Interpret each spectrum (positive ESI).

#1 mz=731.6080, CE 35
INTENSE: 184.0749 [C12H10NO+]
FAINT: 86.0971 [C5H12N+]	104.1078	125.0008 [C2H6O4P+]	731.6135 [C41H84N2O6P+ precursor]
Annotation: Composition C41H84N2O6P+; not identified further. Retention 452 s.

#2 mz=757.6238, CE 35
INTENSE: 184.0736 [C5H15NO4P+]
FAINT: 86.0964 [C5H12N+]	124.9999 [C2H6O4P+]	369.3542	370.3575	739.6031	757.6213 [C43H86N2O6P+ precursor]
Annotation: Fragments are those of a sphingomyelin. Mass fits SM 38:2;O2, C43H85N2O6P, as [M+H]+. Sum composition; the individual chains are not resolved. Retention 448 s.

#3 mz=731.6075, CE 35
INTENSE: 184.0736 [C5H15NO4P+]
MODERATE: 185.0771	186.0780
FAINT: 86.0964 [C5H12N+]	87.0998	89.0597	98.9840	117.0913	124.9999 [C2H6O4P+]	133.0860	177.1124	199.1254	557.3298
Annotation: sphingomyelin; SM 36:1;O2; C41H83N2O6P; [M+H]+. Only the total of carbons and double bonds is known. Retention 443 s.

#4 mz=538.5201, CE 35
INTENSE: 264.2690 [C18H34N+]
MODERATE: 282.2797 [C18H36NO+]	520.5102 [C34H66NO2+]
FAINT: 71.0855	81.0699	82.0651 [C5H8N+]	89.0597	95.0855	96.0806	121.1017	133.0859	184.2062	256.2640	283.2635	283.2822	284.2948	502.5010	538.5215 [C34H68NO3+ precursor]
Annotation: Lipid: Cer 18:1;O2/16:0 (C34H67NO3, [M+H]+). Double-bond positions are not determined. Retention 443 s.

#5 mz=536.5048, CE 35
INTENSE: 264.2690 [C18H34N+]
MODERATE: 89.0597	252.2690 [C17H34N+]	282.2795 [C18H36NO+]	518.4948 [C34H64NO2+]	536.5054 [C34H66NO3+ precursor]
FAINT: 71.0855	82.0651 [C5H8N+]	83.0856	85.1012	87.0442	133.0861	177.1124	262.2543	272.2585	280.2639	299.0607	506.4953 [C33H64NO2+]
Annotation: [M+H]+ of Cer 18:1;O2/16:1, C34H65NO3 (rule-based lipid annotation). Double-bond positions are not determined. Retention 441 s.

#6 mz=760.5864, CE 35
INTENSE: 184.0737 [C5H15NO4P+]
MODERATE: 760.5876 [C42H83NO8P+ precursor]
FAINT: 86.0964 [C5H12N+]	125.0000 [C2H6O4P+]
Annotation: Likely formula C42H82NO8P ([M+H]+, ion C42H83NO8P+). Likely class: Glycerophospholipids. Retention 448 s.

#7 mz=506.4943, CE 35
INTENSE: 250.2533 [C17H32N+]
MODERATE: 89.0597	133.0860	268.2644 [C17H34NO+]	506.4946 [C33H64NO2+ precursor]
FAINT: 71.0856 [C5H11+]	73.0285 [C3H5O2+]	78.9416	87.0442 [C4H7O2+]	138.9500	177.1126	178.1337	221.1383	238.2530 [C16H32N+]	264.2689 [C18H34N+]
Annotation: Likely formula C33H65NO3 ([M+H-H2O]+, ion C33H64NO2+). Likely class: Sphingolipids. Retention 442 s.

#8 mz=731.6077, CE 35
INTENSE: 184.0749 [C12H10NO+]
FAINT: 86.0970 [C5H12N+]	104.1077	125.0008 [C2H6O4P+]	731.6136 [C41H84N2O6P+ precursor]
Annotation: Composition C41H84N2O6P+; not identified further. Retention 449 s.

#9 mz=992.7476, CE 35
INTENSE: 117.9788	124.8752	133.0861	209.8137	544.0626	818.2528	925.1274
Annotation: Unknown. Retention 451 s.

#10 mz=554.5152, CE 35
INTENSE: 264.2689 [C18H34N+]
MODERATE: 89.0597	133.0859	252.2689 [C17H34N+]	518.4943 [C34H64NO2+]	536.5048 [C34H66NO3+]
FAINT: 73.0283	81.0698	82.0652	87.0440 [C4H7O2+]	103.0389	177.1124	241.2162	282.2795 [C18H36NO+]	327.2025	341.1814	506.4942 [C33H64NO2+]	509.4057
Annotation: Likely formula C34H67NO4 ([M+H]+, ion C34H68NO4+). Retention 442 s.

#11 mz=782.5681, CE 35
INTENSE: 723.4948 [C39H73NaO8P+]	782.5668 [C42H82NNaO8P+ precursor]
MODERATE: 146.9818 [C2H5NaO4P+]	577.5210 [C37H69O4+]	599.5012
FAINT: 86.0964 [C5H12N+]	88.0209	95.0854	118.1526	192.7982	227.1517	326.2073	340.0397	379.6591	473.4738	524.9700
Annotation: C42H82NO8P, [M+Na]+: PC 34:1 or an isomer (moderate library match). Only the total of carbons and double bonds is known. Retention 449 s.

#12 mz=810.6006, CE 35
INTENSE: 184.0736 [C5H15NO4P+]
MODERATE: 810.6042 [C46H85NO8P+ precursor]
FAINT: 104.1074	124.9999 [C2H6O4P+]	197.1873	210.2643	216.0639	261.7618	306.0735	414.3734	661.4341	753.5906
Annotation: Lipid: PC 38:4 (C46H84NO8P, [M+H]+). Retention 445 s.

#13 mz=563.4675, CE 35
INTENSE: 209.1176 [C12H17O3+]	237.1126 [C13H17O4+]
MODERATE: 89.0598	133.0862	153.0549 [C8H9O3+]	293.1754 [C17H25O4+]	507.4046 [C31H55O5+]
FAINT: 73.0285 [C3H5O2+]	85.1015 [C6H13+]	87.0442 [C4H7O2+]	111.0442 [C6H7O2+]	117.0913	177.1123	181.0500 [C9H9O4+]	181.1228 [C11H17O2+]	191.1070 [C12H15O2+]	518.4659	563.4645 [C35H63O5+ precursor]
Annotation: Likely formula C35H62O5 ([M+H]+, ion C35H63O5+). Retention 452 s.

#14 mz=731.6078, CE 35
INTENSE: 184.0750 [C12H10NO+]
FAINT: 86.0971 [C5H12N+]	125.0008 [C2H6O4P+]	713.6033	731.6137 [C41H84N2O6P+ precursor]
Annotation: Composition C41H84N2O6P+; not identified further. Retention 441 s.

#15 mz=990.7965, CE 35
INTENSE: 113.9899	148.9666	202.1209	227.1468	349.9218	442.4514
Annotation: Unassigned. Retention 450 s.

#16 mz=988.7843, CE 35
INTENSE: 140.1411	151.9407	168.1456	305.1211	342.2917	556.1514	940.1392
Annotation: Not annotated. Retention 440 s.

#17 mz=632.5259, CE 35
INTENSE: 81.0698 [C6H9+]	335.2586 [C21H35O3+]	337.2743 [C21H37O3+]	586.4167	597.4879 [C39H65O4+]
MODERATE: 89.0597	95.0855 [C7H11+]	109.1011 [C8H13+]	133.1012	147.1165 [C11H15+]	161.1327 [C12H17+]	204.1253	261.2215 [C18H29O+]	339.9384	355.3350 [C26H43+]	407.8710	453.8872	615.5006 [C39H67O5+]
Annotation: Head-group and chain ions give diacylglycerol: DG 18:2_18:3, C39H66O5, [M+NH4]+. Retention 440 s.

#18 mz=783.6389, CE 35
INTENSE: 184.0736 [C5H15NO4P+]
MODERATE: 185.0770
FAINT: 86.0964 [C5H12N+]	124.9999 [C2H6O4P+]	369.3539	766.6298
Annotation: sphingomyelin; SM 40:3;O2; C45H87N2O6P; [M+H]+. Sum composition; the individual chains are not resolved. Retention 449 s.

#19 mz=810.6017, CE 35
INTENSE: 184.0736 [C5H15NO4P+]
MODERATE: 810.6029 [C46H85NO8P+ precursor]
FAINT: 104.1067	124.9884	124.9999 [C2H6O4P+]	161.8500	233.8754	239.1983	250.8262	353.3804	580.1129
Annotation: Lipid: PC 38:4 (C46H84NO8P, [M+H]+). Sum composition; the individual chains are not resolved. Retention 451 s.

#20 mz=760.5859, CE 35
INTENSE: 184.0737 [C5H15NO4P+]
MODERATE: 760.5875 [C42H83NO8P+ precursor]
FAINT: 86.0964 [C5H12N+]	124.9999 [C2H6O4P+]	133.0860
Annotation: Likely formula C42H82NO8P ([M+H]+, ion C42H83NO8P+). Likely class: Glycerophospholipids. Retention 442 s.

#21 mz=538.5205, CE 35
INTENSE: 264.2689 [C18H34N+]
MODERATE: 89.0596	282.2794 [C18H36NO+]	520.5101 [C34H66NO2+]	538.5208 [C34H68NO3+ precursor]
FAINT: 73.0286	82.0651 [C5H8N+]	87.0442	100.9767	133.0860	177.1118	256.2643	283.2636	283.2823	284.2954 [C18H38NO+]	300.2906	430.3822	502.4959
Annotation: Fragments are those of a ceramide. Mass fits Cer 18:1;O2/16:0, C34H67NO3, as [M+H]+. Double-bond positions are not determined. Retention 446 s.

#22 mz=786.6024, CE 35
INTENSE: 184.0736 [C5H15NO4P+]
MODERATE: 786.6017 [C44H85NO8P+ precursor]
FAINT: 86.0965 [C5H12N+]	124.9999 [C2H6O4P+]
Annotation: Composition C44H85NO8P+; not identified further. Likely class: Glycerophospholipids. Retention 447 s.

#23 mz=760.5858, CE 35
INTENSE: 184.0736 [C5H15NO4P+]
MODERATE: 185.0770
FAINT: 86.0964 [C5H12N+]	89.0597	124.9999 [C2H6O4P+]	133.0859	177.1125	393.2265	755.5875
Annotation: Lipid: PC 34:1 (C42H82NO8P, [M+H]+). Only the total of carbons and double bonds is known. Retention 452 s.

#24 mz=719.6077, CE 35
INTENSE: 184.0749 [C12H10NO+]
MODERATE: 86.0971 [C5H12N+]
FAINT: 125.0008 [C2H6O4P+]	133.0867	163.1908	209.1722	246.1574	249.9419	314.2555	393.6606	581.5790	590.1955	674.3608	719.6161
Annotation: sphingomyelin; SM 35:0;O2; C40H83N2O6P; [M+H]+. Retention 444 s.

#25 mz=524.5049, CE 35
INTENSE: 250.2533 [C17H32N+]
MODERATE: 268.2639 [C17H34NO+]	506.4944 [C33H64NO2+]
FAINT: 73.0284	82.0651	85.1015	87.0441	89.0597	96.0812	109.1012	133.0859	177.1121	221.1387	236.2374	238.2533 [C16H32N+]	264.2690 [C18H34N+]	476.4836	488.4842 [C33H62NO+]
Annotation: Likely formula C33H65NO3 ([M+H]+, ion C33H66NO3+). Likely class: Sphingolipids. Retention 441 s.

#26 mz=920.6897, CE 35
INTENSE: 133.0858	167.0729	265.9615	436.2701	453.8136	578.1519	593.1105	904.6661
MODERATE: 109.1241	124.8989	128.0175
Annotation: No annotation. Retention 452 s.

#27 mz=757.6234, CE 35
INTENSE: 184.0736 [C5H15NO4P+]
FAINT: 86.0964 [C5H12N+]	125.0000 [C2H6O4P+]	146.9819	369.3534	370.3564	574.4919	698.4836	739.5981	757.6249 [C43H86N2O6P+ precursor]
Annotation: [M+H]+ of SM 38:2;O2, C43H85N2O6P. Retention 445 s.

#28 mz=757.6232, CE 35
INTENSE: 184.0736 [C5H15NO4P+]
MODERATE: 185.0771
FAINT: 86.0964 [C5H12N+]	87.0997	98.9841	124.9998 [C2H6O4P+]	186.0780	382.1128	484.3395	542.3638
Annotation: Lipid: SM 38:2;O2 (C43H85N2O6P, [M+H]+). Sum composition; the individual chains are not resolved. Retention 450 s.

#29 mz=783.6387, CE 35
INTENSE: 184.0736 [C5H15NO4P+]
MODERATE: 185.0770
FAINT: 86.0963 [C5H12N+]	86.0988	87.0997	92.9946	119.8656	125.0000 [C2H6O4P+]	133.1027	136.8759	186.0780	222.9318	238.8016	289.0730	370.3585	529.2078	617.0784	730.7013
Annotation: [M+H]+ of SM 40:3;O2, C45H87N2O6P (rule-based lipid annotation). Sum composition; the individual chains are not resolved. Retention 450 s.

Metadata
Species: Homo sapiens
Instrument: Obitrap ID-X Tribrid
Clinical group: deceased body donor
Method: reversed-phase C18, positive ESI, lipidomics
Material: tibial bone
Time: 2-10 days (fresh, pre-placement)
Decomposition stage: Fresh
Data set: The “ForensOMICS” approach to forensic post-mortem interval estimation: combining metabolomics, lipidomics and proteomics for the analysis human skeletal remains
